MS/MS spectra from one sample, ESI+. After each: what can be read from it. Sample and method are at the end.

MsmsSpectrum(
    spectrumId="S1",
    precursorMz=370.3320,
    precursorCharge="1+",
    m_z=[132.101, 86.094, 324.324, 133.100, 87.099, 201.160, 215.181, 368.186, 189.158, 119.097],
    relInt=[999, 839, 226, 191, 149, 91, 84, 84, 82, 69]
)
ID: Ion formula C22H44NO3+; adduct and structure open. Confidence 1.00. tR 6.8 min.
Peak formulas, by exact mass: 324.324 = C21H42NO+ loss of CH2O2; 133.100 = C10H13+; 132.101 = C6H14NO2+

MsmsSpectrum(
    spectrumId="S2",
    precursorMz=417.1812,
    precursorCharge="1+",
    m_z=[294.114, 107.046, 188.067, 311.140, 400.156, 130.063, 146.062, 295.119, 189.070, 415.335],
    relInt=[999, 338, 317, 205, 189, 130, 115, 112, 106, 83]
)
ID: C25H25N2O4+; most likely C25H24N2O4 as [M+H]+. No structure assigned. Confidence 0.91. tR 2.8 min.
Peak formulas, by exact mass: 311.140 = C23H19O+ loss of C2H6N2O3

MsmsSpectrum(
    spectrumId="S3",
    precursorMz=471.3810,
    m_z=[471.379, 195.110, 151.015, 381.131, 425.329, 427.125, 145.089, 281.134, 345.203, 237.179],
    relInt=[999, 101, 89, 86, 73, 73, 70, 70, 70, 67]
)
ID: Unknown. tR 6.4 min.

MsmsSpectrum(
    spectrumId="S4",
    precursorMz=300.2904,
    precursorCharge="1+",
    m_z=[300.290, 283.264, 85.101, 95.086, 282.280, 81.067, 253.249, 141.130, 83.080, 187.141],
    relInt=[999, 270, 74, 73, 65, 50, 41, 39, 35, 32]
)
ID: Ion formula C18H38NO2+; adduct and structure open. Confidence 0.99. tR 5.8 min.
Peak formulas, by exact mass: 300.290 = C18H38NO2+ (precursor); 283.264 = C18H35O2+ loss of NH3; 253.249 = C17H33O+ loss of CH5NO; 85.101 = C6H13+

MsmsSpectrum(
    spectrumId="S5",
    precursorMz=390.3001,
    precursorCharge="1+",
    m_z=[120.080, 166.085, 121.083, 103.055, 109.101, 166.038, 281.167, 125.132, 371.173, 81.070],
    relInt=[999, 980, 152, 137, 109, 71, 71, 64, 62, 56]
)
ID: Formula C24H39NO3, ion [M+H]+. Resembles Phe-C15:0 (CCCCCCCCCCCCCCC(=O)NC(Cc1ccccc1)C(=O)O) but not peak for peak; possibly an isomer. Chain isomers are possible. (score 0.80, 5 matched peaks). tR 6.4 min.
Peak formulas, by exact mass: 166.085 = C9H12NO2+; 120.080 = C8H10N+; 109.101 = C8H13+; 103.055 = C8H7+

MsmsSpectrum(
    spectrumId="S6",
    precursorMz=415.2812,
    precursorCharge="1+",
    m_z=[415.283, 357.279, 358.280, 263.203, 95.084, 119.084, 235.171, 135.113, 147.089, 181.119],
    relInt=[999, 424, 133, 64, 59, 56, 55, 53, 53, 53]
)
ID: Ion formula C24H40NaO4+; adduct and structure open. Likely class: Steroids and steroid derivatives. Confidence 0.98. tR 4.2 min.
Peak formulas, by exact mass: 415.283 = C24H40NaO4+ (precursor); 357.279 = C24H37O2+ loss of H3NaO2; 181.119 = C9H18NaO2+; 119.084 = C9H11+
Possible structures for C24H40O4 [M+Na]+ (probability): Deoxycholic acid, CC(CCC(=O)O)C1CCC2C3CCC4CC(O)CCC4(C)C3CC(O)C12C, p=0.07; Isodeoxycholic acid, CC(CCC(=O)O)C1CCC2C3C(O)CC4CCCCC4(C)C3CC(O)C12C, p=0.05; ChenoDeoxyCholic acid, CC(CCC(=O)O)C1CCC2C3C(O)CC4CC(O)CCC4(C)C3CCC12C, p=0.03; not listed, p=0.85

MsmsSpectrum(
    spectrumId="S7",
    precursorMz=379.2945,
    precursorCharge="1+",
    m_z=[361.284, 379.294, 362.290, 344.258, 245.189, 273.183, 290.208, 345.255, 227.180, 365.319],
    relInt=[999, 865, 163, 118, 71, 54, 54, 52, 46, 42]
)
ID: C22H39N2O3+; most likely C22H38N2O3 as [M+H]+. No structure assigned. Confidence 0.82. tR 3.3 min.
Peak formulas, by exact mass: 379.294 = C22H39N2O3+ (precursor); 361.284 = C22H37N2O2+ loss of H2O; 345.255 = C21H33N2O2+ loss of CH6O; 344.258 = C22H34NO2+ loss of H2O + NH3; 290.208 = C18H28NO2+ loss of C4H11NO; 245.189 = C17H25O+ loss of C5H14N2O2

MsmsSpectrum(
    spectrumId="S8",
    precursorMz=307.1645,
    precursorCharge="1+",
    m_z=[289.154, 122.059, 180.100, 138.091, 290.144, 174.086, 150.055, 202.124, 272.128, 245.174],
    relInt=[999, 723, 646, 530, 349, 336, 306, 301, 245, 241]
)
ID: C16H23N2O4+; most likely C16H22N2O4 as [M+H]+. No structure assigned. Confidence 0.80. tR 2.8 min.
Peak formulas, by exact mass: 289.154 = C16H21N2O3+ loss of H2O; 272.128 = C16H18NO3+ loss of H2O + NH3; 180.100 = C10H14NO2+ loss of C6H9NO2; 150.055 = C8H8NO2+ loss of C8H15NO2; 138.091 = C8H12NO+ loss of C8H11NO3; 122.059 = C7H8NO+ loss of C9H15NO3

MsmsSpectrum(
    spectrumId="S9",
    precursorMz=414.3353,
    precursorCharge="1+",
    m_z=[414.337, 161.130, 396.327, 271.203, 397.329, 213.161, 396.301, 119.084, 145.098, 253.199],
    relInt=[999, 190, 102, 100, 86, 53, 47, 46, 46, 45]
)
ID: Ion formula C27H44NO2+; adduct and structure open. Likely class: Steroids and steroid derivatives. Confidence 0.97. tR 3.5 min.
Peak formulas, by exact mass: 414.337 = C27H44NO2+ (precursor); 271.203 = C19H27O+ loss of C8H17NO; 213.161 = C16H21+; 161.130 = C12H17+; 119.084 = C9H11+
Possible structures for C27H43NO2 [M+H]+ (probability): Rubijervine, CC1CCC2C(C)C3C(CC4C5CC=C6CC(O)CCC6(C)C5CC(O)C43C)N2C1, p=0.14; CC1CCC2(NC1)OC1CC3C4C=CC5CC(O)CCC5(C)C4CCC3(C)C1C2C, p=0.10; CC1CCNC2(C1)OC1CC3C4CC=C5CC(O)CCC5(C)C4CCC3(C)C1C2C, p=0.08; 5alpha-Spirosolan-3-on, CC1CCC2(NC1)OC1CC3C4CCC5CC(=O)CCC5(C)C4CCC3(C)C1C2C, p=0.06; CC1CCC2(NC1)OC1CC3C4CCC5CC(O)=CCC5(C)C4CCC3(C)C1C2C, p=0.05; not listed, p=0.57

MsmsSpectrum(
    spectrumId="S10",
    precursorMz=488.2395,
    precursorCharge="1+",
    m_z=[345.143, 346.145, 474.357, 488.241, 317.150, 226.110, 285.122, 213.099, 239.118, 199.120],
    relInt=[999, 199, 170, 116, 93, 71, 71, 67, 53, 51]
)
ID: Ion formula C25H34N3O7+; adduct and structure open. Confidence 0.96. tR 2.8 min.
Peak formulas, by exact mass: 488.241 = C25H34N3O7+ (precursor); 345.143 = C18H21N2O5+ loss of C7H13NO2; 285.122 = C16H17N2O3+; 239.118 = C15H15N2O+; 213.099 = C13H13N2O+

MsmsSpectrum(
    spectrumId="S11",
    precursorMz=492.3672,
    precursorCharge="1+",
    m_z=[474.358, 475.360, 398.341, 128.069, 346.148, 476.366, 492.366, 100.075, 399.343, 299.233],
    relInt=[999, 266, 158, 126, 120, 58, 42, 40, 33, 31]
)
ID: C29H50NO5+; most likely C29H49NO5 as [M+H]+. No structure assigned. Likely class: Steroids and steroid derivatives. Confidence 0.87. tR 2.8 min.
Peak formulas, by exact mass: 492.366 = C29H50NO5+ (precursor); 474.358 = C29H48NO4+ loss of H2O; 398.341 = C27H44NO+ loss of C2H6O4; 128.069 = C6H10NO2+; 100.075 = C5H10NO+

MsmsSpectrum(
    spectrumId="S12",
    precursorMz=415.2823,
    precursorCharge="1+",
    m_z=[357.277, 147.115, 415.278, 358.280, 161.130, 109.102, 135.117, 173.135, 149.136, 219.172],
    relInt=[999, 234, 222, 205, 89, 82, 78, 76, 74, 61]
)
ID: Tentative: ChenoDeoxyCholic acid (C24H40O4, [M+Na]+), CC(CCC(=O)O)C1CCC2C3C(O)CC4CC(O)CCC4(C)C3CCC12C, or a close isomer. Could also be Isodeoxycholic acid (CC(CCC(=O)O)C1CCC2C3C(O)CC4CCCCC4(C)C3CC(O)C12C). (Lipids and lipid-like molecules > Steroids and steroid derivatives). tR 3.9 min.
Peak formulas, by exact mass: 415.278 = C24H40NaO4+ (precursor); 147.115 = C11H15+; 109.102 = C8H13+

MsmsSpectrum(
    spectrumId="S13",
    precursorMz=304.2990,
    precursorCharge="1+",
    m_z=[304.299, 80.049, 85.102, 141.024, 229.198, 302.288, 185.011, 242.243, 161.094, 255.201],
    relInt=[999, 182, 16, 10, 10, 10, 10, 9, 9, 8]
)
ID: Ion formula C21H38N+; adduct and structure open. Likely class: Pyridines and derivatives. Confidence 1.00. tR 5.6 min.
Peak formulas, by exact mass: 304.299 = C21H38N+ (precursor); 85.102 = C6H13+; 80.049 = C5H6N+

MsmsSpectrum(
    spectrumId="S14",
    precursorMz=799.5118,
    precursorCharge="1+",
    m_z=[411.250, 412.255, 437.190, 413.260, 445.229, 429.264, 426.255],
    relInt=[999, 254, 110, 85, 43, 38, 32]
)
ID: Ion formula C48H72NaO8+; adduct and structure open. Likely class: Steroids and steroid derivatives. Confidence 1.00. tR 4.0 min.
Peak formulas, by exact mass: 445.229 = C27H34NaO4+

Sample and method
Organism or sample type: Homo sapiens
Acquired on: maXis
Run details: extract: methanol-water (1:1); material: feces; clinical group: liver cirrhosis; method: reverse phase C18, ESI positive, maXis II
Data set: twin study
MassIVE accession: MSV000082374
